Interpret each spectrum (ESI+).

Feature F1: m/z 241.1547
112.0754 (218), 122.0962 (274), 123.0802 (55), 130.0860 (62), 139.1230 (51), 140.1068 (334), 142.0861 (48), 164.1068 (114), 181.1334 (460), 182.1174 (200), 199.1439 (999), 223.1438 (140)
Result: C12H21N2O3+; most likely C12H20N2O3 as [M+H]+. No structure assigned. Retention 1262 s.
Peak assignments: 223.1438 C12H19N2O2+ (H2O lost); 199.1439 C10H19N2O2+ (C2H2O lost); 182.1174 C10H16NO2+ (C2H5NO lost); 181.1334 C10H17N2O+ (C2H4O2 lost); 164.1068 C10H14NO+ (C2H7NO2 lost); 142.0861 C7H12NO2+ (C5H9NO lost); 140.1068 C8H14NO+; 139.1230 C8H15N2+; 130.0860 C6H12NO2+; 123.0802 C8H11O+; 122.0962 C8H12N+; 112.0754 C6H10NO+

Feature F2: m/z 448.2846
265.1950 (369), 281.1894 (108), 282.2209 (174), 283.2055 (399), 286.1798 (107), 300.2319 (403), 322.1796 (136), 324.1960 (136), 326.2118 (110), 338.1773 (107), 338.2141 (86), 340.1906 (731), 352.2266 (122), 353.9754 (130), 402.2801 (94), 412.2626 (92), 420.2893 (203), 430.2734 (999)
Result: Best ion formula, uncertain: C29H38NO3+. Retention 1240 s.
Peak assignments: 430.2734 C29H36NO2+ (H2O lost); 420.2893 C28H38NO2+ (CO lost); 412.2626 C29H34NO+ (2 H2O lost); 402.2801 C28H36NO+ (CH2O2 lost); 352.2266 C23H30NO2+ (C6H8O lost); 340.1906 C21H26NO3+; 326.2118 C21H28NO2+; 324.1960 C21H26NO2+; 322.1796 C21H24NO2+; 300.2319 C20H30NO+; 286.1798 C18H24NO2+; 283.2055 C20H27O+; 282.2209 C20H28N+; 281.1894 C20H25O+; 265.1950 C20H25+

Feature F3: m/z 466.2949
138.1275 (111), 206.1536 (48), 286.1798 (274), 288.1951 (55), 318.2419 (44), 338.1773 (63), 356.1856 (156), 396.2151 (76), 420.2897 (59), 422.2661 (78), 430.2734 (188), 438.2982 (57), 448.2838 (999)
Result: Ion formula C29H40NO4+; adduct and structure open. Retention 1237 s.
Peak assignments: 448.2838 C29H38NO3+ (H2O lost); 438.2982 C28H40NO3+ (CO lost); 430.2734 C29H36NO2+ (2 H2O lost); 422.2661 C27H36NO3+ (C2H4O lost); 420.2897 C28H38NO2+ (CH2O2 lost); 396.2151 C24H30NO4+ (C5H10 lost); 356.1856 C21H26NO4+; 318.2419 C20H32NO2+; 288.1951 C18H26NO2+; 286.1798 C18H24NO2+; 206.1536 C13H20NO+; 138.1275 C9H16N+

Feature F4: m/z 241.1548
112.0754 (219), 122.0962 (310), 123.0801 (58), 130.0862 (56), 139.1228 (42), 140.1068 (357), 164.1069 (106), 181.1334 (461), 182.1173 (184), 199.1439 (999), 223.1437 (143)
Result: Ion formula C12H21N2O3+; adduct and structure open. Retention 1243 s.
Peak assignments: 223.1437 C12H19N2O2+ (H2O lost); 199.1439 C10H19N2O2+ (C2H2O lost); 182.1173 C10H16NO2+ (C2H5NO lost); 181.1334 C10H17N2O+ (C2H4O2 lost); 164.1069 C10H14NO+ (C2H7NO2 lost); 140.1068 C8H14NO+; 139.1228 C8H15N2+; 130.0862 C6H12NO2+; 123.0801 C8H11O+; 122.0962 C8H12N+; 112.0754 C6H10NO+

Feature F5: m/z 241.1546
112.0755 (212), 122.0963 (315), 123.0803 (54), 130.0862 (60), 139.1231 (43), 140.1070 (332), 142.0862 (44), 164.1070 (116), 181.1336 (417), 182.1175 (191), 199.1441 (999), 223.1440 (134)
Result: Ion formula C12H21N2O3+; adduct and structure open. Retention 1242 s.
Peak assignments: 223.1440 C12H19N2O2+ (H2O lost); 199.1441 C10H19N2O2+ (C2H2O lost); 182.1175 C10H16NO2+ (C2H5NO lost); 181.1336 C10H17N2O+ (C2H4O2 lost); 164.1070 C10H14NO+ (C2H7NO2 lost); 142.0862 C7H12NO2+ (C5H9NO lost); 140.1070 C8H14NO+; 139.1231 C8H15N2+; 130.0862 C6H12NO2+; 123.0803 C8H11O+; 122.0963 C8H12N+; 112.0755 C6H10NO+

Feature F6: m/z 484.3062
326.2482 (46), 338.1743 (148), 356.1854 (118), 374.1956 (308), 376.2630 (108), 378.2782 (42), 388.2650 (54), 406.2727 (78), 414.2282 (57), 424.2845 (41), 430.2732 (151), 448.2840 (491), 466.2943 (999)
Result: Best ion formula, uncertain: C29H42NO5+. Retention 1252 s.
Peak assignments: 466.2943 C29H40NO4+ (H2O lost); 448.2840 C29H38NO3+ (2 H2O lost); 430.2732 C29H36NO2+ (3 H2O lost); 424.2845 C27H38NO3+ (C2H4O2 lost); 414.2282 C24H32NO5+ (C5H10 lost); 406.2727 C27H36NO2+ (C2H6O3 lost); 388.2650 C27H34NO+ (C2H8O4 lost); 378.2782 C26H36NO+; 376.2630 C26H34NO+; 374.1956 C21H28NO5+; 356.1854 C21H26NO4+; 338.1743 C21H24NO3+; 326.2482 C22H32NO+

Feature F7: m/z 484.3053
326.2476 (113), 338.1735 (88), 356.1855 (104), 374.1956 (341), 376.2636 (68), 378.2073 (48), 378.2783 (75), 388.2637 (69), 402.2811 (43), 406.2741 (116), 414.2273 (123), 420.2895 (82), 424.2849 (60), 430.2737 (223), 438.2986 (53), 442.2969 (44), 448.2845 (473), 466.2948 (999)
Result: Best ion formula, uncertain: C29H42NO5+. Retention 1260 s.
Peak assignments: 466.2948 C29H40NO4+ (H2O lost); 448.2845 C29H38NO3+ (2 H2O lost); 442.2969 C27H40NO4+ (C2H2O lost); 438.2986 C28H40NO3+ (CH2O2 lost); 430.2737 C29H36NO2+ (3 H2O lost); 424.2849 C27H38NO3+ (C2H4O2 lost); 420.2895 C28H38NO2+ (CH2O2 + H2O lost); 414.2273 C24H32NO5+ (C5H10 lost); 406.2741 C27H36NO2+ (C2H6O3 lost); 402.2811 C28H36NO+ (CH6O4 lost); 388.2637 C27H34NO+ (C2H8O4 lost); 378.2783 C26H36NO+; 376.2636 C26H34NO+; 374.1956 C21H28NO5+; 356.1855 C21H26NO4+; 338.1735 C21H24NO3+; 326.2476 C22H32NO+

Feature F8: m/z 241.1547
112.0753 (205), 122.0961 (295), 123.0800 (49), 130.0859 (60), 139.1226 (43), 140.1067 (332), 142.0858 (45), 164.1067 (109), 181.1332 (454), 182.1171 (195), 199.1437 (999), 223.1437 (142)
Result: Ion formula C12H21N2O3+; adduct and structure open. Retention 1271 s.
Peak assignments: 223.1437 C12H19N2O2+ (H2O lost); 199.1437 C10H19N2O2+ (C2H2O lost); 182.1171 C10H16NO2+ (C2H5NO lost); 181.1332 C10H17N2O+ (C2H4O2 lost); 164.1067 C10H14NO+ (C2H7NO2 lost); 142.0858 C7H12NO2+ (C5H9NO lost); 140.1067 C8H14NO+; 139.1226 C8H15N2+; 130.0859 C6H12NO2+; 123.0800 C8H11O+; 122.0961 C8H12N+; 112.0753 C6H10NO+

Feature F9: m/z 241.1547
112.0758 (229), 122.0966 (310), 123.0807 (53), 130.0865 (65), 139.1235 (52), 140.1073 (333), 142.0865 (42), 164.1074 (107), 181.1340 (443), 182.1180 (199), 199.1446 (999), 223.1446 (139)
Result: C12H21N2O3+; most likely C12H20N2O3 as [M+H]+. No structure assigned. Retention 1236 s.
Peak assignments: 223.1446 C12H19N2O2+ (H2O lost); 199.1446 C10H19N2O2+ (C2H2O lost); 182.1180 C10H16NO2+ (C2H5NO lost); 181.1340 C10H17N2O+ (C2H4O2 lost); 164.1074 C10H14NO+ (C2H7NO2 lost); 142.0865 C7H12NO2+ (C5H9NO lost); 140.1073 C8H14NO+; 139.1235 C8H15N2+; 130.0865 C6H12NO2+; 123.0807 C8H11O+; 122.0966 C8H12N+; 112.0758 C6H10NO+

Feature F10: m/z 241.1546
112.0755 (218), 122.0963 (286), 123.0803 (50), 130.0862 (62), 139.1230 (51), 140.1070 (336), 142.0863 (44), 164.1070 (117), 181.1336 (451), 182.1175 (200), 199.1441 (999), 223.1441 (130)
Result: C12H21N2O3+; most likely C12H20N2O3 as [M+H]+. No structure assigned. Retention 1263 s.
Peak assignments: 223.1441 C12H19N2O2+ (H2O lost); 199.1441 C10H19N2O2+ (C2H2O lost); 182.1175 C10H16NO2+ (C2H5NO lost); 181.1336 C10H17N2O+ (C2H4O2 lost); 164.1070 C10H14NO+ (C2H7NO2 lost); 142.0863 C7H12NO2+ (C5H9NO lost); 140.1070 C8H14NO+; 139.1230 C8H15N2+; 130.0862 C6H12NO2+; 123.0803 C8H11O+; 122.0963 C8H12N+; 112.0755 C6H10NO+

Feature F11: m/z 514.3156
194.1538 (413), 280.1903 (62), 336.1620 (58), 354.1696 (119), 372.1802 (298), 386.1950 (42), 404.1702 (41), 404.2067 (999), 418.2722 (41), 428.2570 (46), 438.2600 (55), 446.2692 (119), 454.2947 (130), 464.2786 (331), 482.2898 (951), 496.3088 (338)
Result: Ion formula C30H44NO6+; adduct and structure open. Retention 1267 s.
Peak assignments: 482.2898 C29H40NO5+ (CH4O lost); 464.2786 C29H38NO4+ (CH6O2 lost); 454.2947 C28H40NO4+ (C2H4O2 lost); 446.2692 C29H36NO3+ (CH8O3 lost); 438.2600 C27H36NO4+ (C3H8O2 lost); 428.2570 C29H34NO2+ (CH10O4 lost); 418.2722 C28H36NO2+ (C2H8O4 lost); 404.2067 C22H30NO6+; 386.1950 C22H28NO5+; 372.1802 C21H26NO5+; 354.1696 C21H24NO4+; 280.1903 C16H26NO3+; 194.1538 C12H20NO+

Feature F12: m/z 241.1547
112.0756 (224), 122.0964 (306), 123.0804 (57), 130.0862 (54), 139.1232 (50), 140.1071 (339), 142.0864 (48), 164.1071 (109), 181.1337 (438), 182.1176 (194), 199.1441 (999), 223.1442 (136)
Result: C12H21N2O3+; most likely C12H20N2O3 as [M+H]+. No structure assigned. Retention 1235 s.
Peak assignments: 223.1442 C12H19N2O2+ (H2O lost); 199.1441 C10H19N2O2+ (C2H2O lost); 182.1176 C10H16NO2+ (C2H5NO lost); 181.1337 C10H17N2O+ (C2H4O2 lost); 164.1071 C10H14NO+ (C2H7NO2 lost); 142.0864 C7H12NO2+ (C5H9NO lost); 140.1071 C8H14NO+; 139.1232 C8H15N2+; 130.0862 C6H12NO2+; 123.0804 C8H11O+; 122.0964 C8H12N+; 112.0756 C6H10NO+

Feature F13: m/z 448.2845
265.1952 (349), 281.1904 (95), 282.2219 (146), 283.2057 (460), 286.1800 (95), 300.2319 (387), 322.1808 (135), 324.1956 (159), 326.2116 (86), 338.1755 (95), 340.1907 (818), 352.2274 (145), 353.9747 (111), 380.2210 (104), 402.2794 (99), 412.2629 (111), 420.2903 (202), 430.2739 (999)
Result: Best ion formula, uncertain: C29H38NO3+. Retention 1240 s.
Peak assignments: 430.2739 C29H36NO2+ (H2O lost); 420.2903 C28H38NO2+ (CO lost); 412.2629 C29H34NO+ (2 H2O lost); 402.2794 C28H36NO+ (CH2O2 lost); 380.2210 C24H30NO3+ (C5H8 lost); 352.2274 C23H30NO2+ (C6H8O lost); 340.1907 C21H26NO3+; 338.1755 C21H24NO3+; 326.2116 C21H28NO2+; 324.1956 C21H26NO2+; 322.1808 C21H24NO2+; 300.2319 C20H30NO+; 286.1800 C18H24NO2+; 283.2057 C20H27O+; 282.2219 C20H28N+; 281.1904 C20H25O+; 265.1952 C20H25+

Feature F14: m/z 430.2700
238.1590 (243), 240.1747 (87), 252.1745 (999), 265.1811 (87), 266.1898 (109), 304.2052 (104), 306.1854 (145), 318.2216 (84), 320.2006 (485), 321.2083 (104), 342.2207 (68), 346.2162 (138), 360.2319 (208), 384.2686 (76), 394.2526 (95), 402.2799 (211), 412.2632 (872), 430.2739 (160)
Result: Not annotated. Retention 1246 s.

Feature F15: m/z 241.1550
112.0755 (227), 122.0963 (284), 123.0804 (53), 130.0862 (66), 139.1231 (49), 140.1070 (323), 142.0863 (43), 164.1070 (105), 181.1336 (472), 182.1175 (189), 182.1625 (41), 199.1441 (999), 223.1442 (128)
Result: Ion formula C12H21N2O3+; adduct and structure open. Retention 1270 s.
Peak assignments: 223.1442 C12H19N2O2+ (H2O lost); 199.1441 C10H19N2O2+ (C2H2O lost); 182.1175 C10H16NO2+ (C2H5NO lost); 181.1336 C10H17N2O+ (C2H4O2 lost); 164.1070 C10H14NO+ (C2H7NO2 lost); 142.0863 C7H12NO2+ (C5H9NO lost); 140.1070 C8H14NO+; 139.1231 C8H15N2+; 130.0862 C6H12NO2+; 123.0804 C8H11O+; 122.0963 C8H12N+; 112.0755 C6H10NO+

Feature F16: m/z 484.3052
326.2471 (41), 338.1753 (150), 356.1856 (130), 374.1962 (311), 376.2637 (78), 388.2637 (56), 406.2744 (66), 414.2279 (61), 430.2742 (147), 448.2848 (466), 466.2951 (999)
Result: Best ion formula, uncertain: C29H42NO5+. Retention 1251 s.
Peak assignments: 466.2951 C29H40NO4+ (H2O lost); 448.2848 C29H38NO3+ (2 H2O lost); 430.2742 C29H36NO2+ (3 H2O lost); 414.2279 C24H32NO5+ (C5H10 lost); 406.2744 C27H36NO2+ (C2H6O3 lost); 388.2637 C27H34NO+ (C2H8O4 lost); 376.2637 C26H34NO+; 374.1962 C21H28NO5+; 356.1856 C21H26NO4+; 338.1753 C21H24NO3+; 326.2471 C22H32NO+

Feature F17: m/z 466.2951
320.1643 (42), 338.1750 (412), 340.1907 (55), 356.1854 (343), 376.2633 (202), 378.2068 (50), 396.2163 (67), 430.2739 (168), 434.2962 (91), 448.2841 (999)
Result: Ion formula C29H40NO4+; adduct and structure open. Retention 1253 s.
Peak assignments: 448.2841 C29H38NO3+ (H2O lost); 430.2739 C29H36NO2+ (2 H2O lost); 396.2163 C24H30NO4+ (C5H10 lost); 378.2068 C24H28NO3+ (C5H12O lost); 376.2633 C26H34NO+ (C3H6O3 lost); 356.1854 C21H26NO4+; 340.1907 C21H26NO3+; 338.1750 C21H24NO3+; 320.1643 C21H22NO2+

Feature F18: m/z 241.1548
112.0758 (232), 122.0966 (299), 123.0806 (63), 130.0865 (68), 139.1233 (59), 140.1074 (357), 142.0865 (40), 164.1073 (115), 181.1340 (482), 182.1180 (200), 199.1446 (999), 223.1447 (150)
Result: C12H21N2O3+; most likely C12H20N2O3 as [M+H]+. No structure assigned. Retention 1249 s.
Peak assignments: 223.1447 C12H19N2O2+ (H2O lost); 199.1446 C10H19N2O2+ (C2H2O lost); 182.1180 C10H16NO2+ (C2H5NO lost); 181.1340 C10H17N2O+ (C2H4O2 lost); 164.1073 C10H14NO+ (C2H7NO2 lost); 142.0865 C7H12NO2+ (C5H9NO lost); 140.1074 C8H14NO+; 139.1233 C8H15N2+; 130.0865 C6H12NO2+; 123.0806 C8H11O+; 122.0966 C8H12N+; 112.0758 C6H10NO+

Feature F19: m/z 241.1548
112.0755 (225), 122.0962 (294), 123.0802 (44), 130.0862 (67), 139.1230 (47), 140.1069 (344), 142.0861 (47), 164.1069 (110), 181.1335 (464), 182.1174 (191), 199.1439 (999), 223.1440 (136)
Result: C12H21N2O3+; most likely C12H20N2O3 as [M+H]+. No structure assigned. Retention 1250 s.
Peak assignments: 223.1440 C12H19N2O2+ (H2O lost); 199.1439 C10H19N2O2+ (C2H2O lost); 182.1174 C10H16NO2+ (C2H5NO lost); 181.1335 C10H17N2O+ (C2H4O2 lost); 164.1069 C10H14NO+ (C2H7NO2 lost); 142.0861 C7H12NO2+ (C5H9NO lost); 140.1069 C8H14NO+; 139.1230 C8H15N2+; 130.0862 C6H12NO2+; 123.0802 C8H11O+; 122.0962 C8H12N+; 112.0755 C6H10NO+

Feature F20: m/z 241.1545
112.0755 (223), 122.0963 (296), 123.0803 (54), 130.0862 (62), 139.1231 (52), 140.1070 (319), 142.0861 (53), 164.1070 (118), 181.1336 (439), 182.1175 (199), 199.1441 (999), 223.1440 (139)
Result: Ion formula C12H21N2O3+; adduct and structure open. Retention 1244 s.
Peak assignments: 223.1440 C12H19N2O2+ (H2O lost); 199.1441 C10H19N2O2+ (C2H2O lost); 182.1175 C10H16NO2+ (C2H5NO lost); 181.1336 C10H17N2O+ (C2H4O2 lost); 164.1070 C10H14NO+ (C2H7NO2 lost); 142.0861 C7H12NO2+ (C5H9NO lost); 140.1070 C8H14NO+; 139.1231 C8H15N2+; 130.0862 C6H12NO2+; 123.0803 C8H11O+; 122.0963 C8H12N+; 112.0755 C6H10NO+

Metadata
Species: Actinomycetes
Extract: ethyl acetate
Data set: T ISH SEVEN STRAIN MODELLING
